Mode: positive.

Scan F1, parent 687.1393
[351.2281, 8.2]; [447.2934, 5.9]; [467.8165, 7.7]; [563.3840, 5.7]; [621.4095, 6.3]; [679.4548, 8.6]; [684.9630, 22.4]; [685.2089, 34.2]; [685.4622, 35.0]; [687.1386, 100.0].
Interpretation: Unknown. tR 725 s.

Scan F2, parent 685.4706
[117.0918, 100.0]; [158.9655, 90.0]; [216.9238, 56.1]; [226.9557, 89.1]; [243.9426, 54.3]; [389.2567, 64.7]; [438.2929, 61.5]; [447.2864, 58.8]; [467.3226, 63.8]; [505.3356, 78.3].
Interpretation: No annotation. tR 722 s.

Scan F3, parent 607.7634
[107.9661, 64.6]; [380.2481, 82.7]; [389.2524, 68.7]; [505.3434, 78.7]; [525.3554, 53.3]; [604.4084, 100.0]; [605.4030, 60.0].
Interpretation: No confident match or formula. tR 651 s.

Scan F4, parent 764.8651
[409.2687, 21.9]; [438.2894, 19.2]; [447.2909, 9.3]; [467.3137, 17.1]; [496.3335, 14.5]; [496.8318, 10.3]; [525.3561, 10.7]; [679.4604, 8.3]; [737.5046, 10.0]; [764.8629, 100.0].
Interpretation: Unassigned. tR 717 s.

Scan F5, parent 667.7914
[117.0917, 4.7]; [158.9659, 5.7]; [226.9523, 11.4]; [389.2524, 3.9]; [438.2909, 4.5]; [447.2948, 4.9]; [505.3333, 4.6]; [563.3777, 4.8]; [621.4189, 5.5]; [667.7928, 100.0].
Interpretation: Not annotated. tR 712 s.

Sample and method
Source: Rattus norvegicus
MS platform: impact
Method: C18 reversed-phase UHPLC, positive mode, Bruker maXis Impact
Material: cecal content
Keywords: GNPS, Metabolomics
